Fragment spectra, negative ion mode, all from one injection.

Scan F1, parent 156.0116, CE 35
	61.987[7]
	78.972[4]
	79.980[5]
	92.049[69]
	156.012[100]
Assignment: Formula only (level 4): C6H7NO2S, [M-H]-. tR 8.4 min.
Assigned peaks: m/z 156.012 C6H6NO2S- (precursor); m/z 92.049 C6H6N- (O2S lost)

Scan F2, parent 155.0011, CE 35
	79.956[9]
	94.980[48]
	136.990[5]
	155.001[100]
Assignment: Composition C3H7O5S-; not identified further. Confidence 1.00. tR 8.5 min.
Assigned peaks: m/z 155.001 C3H7O5S- (precursor); m/z 136.990 C3H5O4S- (H2O lost); m/z 94.980 CH3O3S- (C2H4O2 lost)

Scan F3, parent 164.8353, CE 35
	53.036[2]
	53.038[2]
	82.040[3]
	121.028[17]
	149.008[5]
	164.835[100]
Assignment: Unassigned. tR 8.6 min.

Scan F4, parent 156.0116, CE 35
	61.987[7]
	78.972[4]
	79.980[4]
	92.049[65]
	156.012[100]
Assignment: Precursor ion composition C6H6NO2S-; no structure assigned. tR 8.9 min.
Assigned peaks: m/z 156.012 C6H6NO2S- (precursor); m/z 92.049 C6H6N- (O2S lost)

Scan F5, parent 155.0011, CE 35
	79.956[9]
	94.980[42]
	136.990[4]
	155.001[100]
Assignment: Composition C3H7O5S-; not identified further. Confidence 1.00. tR 8.9 min.
Assigned peaks: m/z 155.001 C3H7O5S- (precursor); m/z 136.990 C3H5O4S- (H2O lost); m/z 94.980 CH3O3S- (C2H4O2 lost)

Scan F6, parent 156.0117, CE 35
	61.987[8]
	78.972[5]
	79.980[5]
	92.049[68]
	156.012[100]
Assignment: Level 4: C6H6NO2S-. tR 9.2 min.
Assigned peaks: m/z 156.012 C6H6NO2S- (precursor); m/z 92.049 C6H6N- (O2S lost)

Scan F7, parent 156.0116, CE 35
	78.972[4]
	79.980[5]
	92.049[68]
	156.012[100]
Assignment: Best formula C6H7NO2S as [M-H]-; not identified further. tR 9.5 min.
Assigned peaks: m/z 156.012 C6H6NO2S- (precursor); m/z 92.049 C6H6N- (O2S lost)

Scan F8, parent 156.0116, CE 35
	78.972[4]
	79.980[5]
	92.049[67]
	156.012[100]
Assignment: Best formula C6H7NO2S as [M-H]-; not identified further. tR 10.2 min.
Assigned peaks: m/z 156.012 C6H6NO2S- (precursor); m/z 92.049 C6H6N- (O2S lost)

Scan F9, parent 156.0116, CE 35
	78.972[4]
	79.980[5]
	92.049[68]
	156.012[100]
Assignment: [M-H]-, C6H7NO2S, N=S(=O)(O)c1ccccc1, Benzenesulfonamide [level 2]. tR 10.5 min.
Assigned peaks: m/z 156.012 C6H6NO2S- (precursor); m/z 92.049 C6H6N- (O2S lost)

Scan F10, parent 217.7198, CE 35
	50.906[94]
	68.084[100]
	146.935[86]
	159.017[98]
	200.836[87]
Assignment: Not annotated. tR 10.9 min.

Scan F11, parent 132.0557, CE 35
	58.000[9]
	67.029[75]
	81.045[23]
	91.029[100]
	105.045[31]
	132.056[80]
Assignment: Likely formula C7H7N3 ([M-H]-, ion C7H6N3-). Confidence 0.97. tR 11.0 min.
Assigned peaks: m/z 132.056 C7H6N3- (precursor); m/z 105.045 C6H5N2- (HCN lost); m/z 91.029 C5H3N2- (C2H3N lost); m/z 67.029 C3H3N2- (C4H3N lost)
Candidates for C7H7N3 [M-H]-, with the chance of each: imidazo[1,2-a]pyridin-5-amine, Nc1cccc2nccn12: 0.09; 1-(1H-pyrrol-2-yl)imidazole, c1c[nH]c(-n2ccnc2)c1: 0.08; 1-(1H-pyrrol-3-yl)imidazole, c1cn(-c2cc[nH]c2)cn1: 0.03; none of these: 0.80

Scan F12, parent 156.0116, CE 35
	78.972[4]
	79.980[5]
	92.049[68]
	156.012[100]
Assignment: C6H6NO2S- fits the precursor and fragments; [M-H]- of C6H7NO2S. Structure not assigned. tR 11.2 min.
Assigned peaks: m/z 156.012 C6H6NO2S- (precursor); m/z 92.049 C6H6N- (O2S lost)

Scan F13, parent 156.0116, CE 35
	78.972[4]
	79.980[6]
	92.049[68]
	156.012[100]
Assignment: Ion C6H6NO2S-; neutral C6H7NO2S, RDBE 4; structure open. tR 11.5 min.
Assigned peaks: m/z 156.012 C6H6NO2S- (precursor); m/z 92.049 C6H6N- (O2S lost)

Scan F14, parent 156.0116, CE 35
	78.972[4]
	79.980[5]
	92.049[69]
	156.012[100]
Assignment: Formula only (level 4): C6H7NO2S, [M-H]-. tR 12.6 min.
Assigned peaks: m/z 156.012 C6H6NO2S- (precursor); m/z 92.049 C6H6N- (O2S lost)

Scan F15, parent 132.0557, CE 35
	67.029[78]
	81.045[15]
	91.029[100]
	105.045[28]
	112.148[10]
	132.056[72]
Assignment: Likely formula C7H7N3 ([M-H]-, ion C7H6N3-). Confidence 0.97. tR 13.0 min.
Assigned peaks: m/z 132.056 C7H6N3- (precursor); m/z 105.045 C6H5N2- (HCN lost); m/z 91.029 C5H3N2- (C2H3N lost); m/z 67.029 C3H3N2- (C4H3N lost)
Candidates for C7H7N3 [M-H]-, with the chance of each: imidazo[1,2-a]pyridin-5-amine, Nc1cccc2nccn12: 0.09; 1-(1H-pyrrol-2-yl)imidazole, c1c[nH]c(-n2ccnc2)c1: 0.08; 1-(1H-pyrrol-3-yl)imidazole, c1cn(-c2cc[nH]c2)cn1: 0.03; none of these: 0.80

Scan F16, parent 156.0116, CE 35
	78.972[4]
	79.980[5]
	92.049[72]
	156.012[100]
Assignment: C6H6NO2S- fits the precursor and fragments; [M-H]- of C6H7NO2S. Structure not assigned. tR 13.2 min.
Assigned peaks: m/z 156.012 C6H6NO2S- (precursor); m/z 92.049 C6H6N- (O2S lost)

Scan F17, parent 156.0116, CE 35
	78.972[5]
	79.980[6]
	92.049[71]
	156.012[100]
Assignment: Formula only (level 4): C6H7NO2S, [M-H]-. tR 13.6 min.
Assigned peaks: m/z 156.012 C6H6NO2S- (precursor); m/z 92.049 C6H6N- (O2S lost)

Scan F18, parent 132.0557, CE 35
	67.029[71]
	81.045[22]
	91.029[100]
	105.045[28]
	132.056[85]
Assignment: Likely formula C7H7N3 ([M-H]-, ion C7H6N3-). Confidence 0.98. tR 13.7 min.
Assigned peaks: m/z 132.056 C7H6N3- (precursor); m/z 105.045 C6H5N2- (HCN lost); m/z 91.029 C5H3N2- (C2H3N lost); m/z 67.029 C3H3N2- (C4H3N lost)
Candidates for C7H7N3 [M-H]-, with the chance of each: imidazo[1,2-a]pyridin-5-amine, Nc1cccc2nccn12: 0.09; 1-(1H-pyrrol-2-yl)imidazole, c1c[nH]c(-n2ccnc2)c1: 0.08; 1-(1H-pyrrol-3-yl)imidazole, c1cn(-c2cc[nH]c2)cn1: 0.03; none of these: 0.80

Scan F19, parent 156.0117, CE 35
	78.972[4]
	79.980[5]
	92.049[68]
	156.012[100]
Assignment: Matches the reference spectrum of Benzenesulfonamide. Formula C6H7NO2S, ion [M-H]-, structure N=S(=O)(O)c1ccccc1. tR 13.9 min.
Assigned peaks: m/z 156.012 C6H6NO2S- (precursor); m/z 92.049 C6H6N- (O2S lost)

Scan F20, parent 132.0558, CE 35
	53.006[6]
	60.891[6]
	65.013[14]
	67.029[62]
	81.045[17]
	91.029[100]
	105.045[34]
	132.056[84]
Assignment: Ion C7H6N3-; neutral C7H7N3, RDBE 6; structure open. tR 14.1 min.
Assigned peaks: m/z 132.056 C7H6N3- (precursor); m/z 105.045 C6H5N2- (HCN lost); m/z 91.029 C5H3N2- (C2H3N lost); m/z 67.029 C3H3N2- (C4H3N lost); m/z 65.013 C3HN2- (C4H5N lost)

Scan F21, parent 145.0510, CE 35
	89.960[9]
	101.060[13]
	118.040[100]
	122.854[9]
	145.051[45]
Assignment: Likely formula C7H6N4 ([M-H]-, ion C7H5N4-). Confidence 0.91. tR 14.1 min.
Assigned peaks: m/z 145.051 C7H5N4- (precursor); m/z 118.040 C6H4N3- (HCN lost)

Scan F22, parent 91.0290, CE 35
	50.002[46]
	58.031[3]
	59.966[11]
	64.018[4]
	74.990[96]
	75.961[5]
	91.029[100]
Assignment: Unassigned. tR 14.1 min.

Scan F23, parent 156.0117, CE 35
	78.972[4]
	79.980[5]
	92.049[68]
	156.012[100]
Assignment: Neutral formula C6H7NO2S ([M-H]-); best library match Benzenesulfonamide, SMILES N=S(=O)(O)c1ccccc1. tR 14.2 min.
Assigned peaks: m/z 156.012 C6H6NO2S- (precursor); m/z 92.049 C6H6N- (O2S lost)

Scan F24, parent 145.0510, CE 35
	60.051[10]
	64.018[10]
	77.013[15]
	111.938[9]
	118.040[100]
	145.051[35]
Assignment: Likely formula C7H6N4 ([M-H]-, ion C7H5N4-). Confidence 0.97. tR 14.7 min.
Assigned peaks: m/z 145.051 C7H5N4- (precursor); m/z 118.040 C6H4N3- (HCN lost); m/z 77.013 C4HN2- (C3H4N2 lost); m/z 64.018 C4H2N- (C3H3N3 lost)

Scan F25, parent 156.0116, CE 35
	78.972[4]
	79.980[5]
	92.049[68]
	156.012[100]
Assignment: Level 4: C6H7NO2S | [M-H]-. tR 14.9 min.
Assigned peaks: m/z 156.012 C6H6NO2S- (precursor); m/z 92.049 C6H6N- (O2S lost)

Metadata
Instrument: Thermo Scientific Q Exactive
Run type: pooled QC
This injection: material: Suspended Marine Particulate Matter; dilution factor: 1; lc column type: HILIC
Project: Glycine betaine uptake and metabolism in marine microbial communities
Accession: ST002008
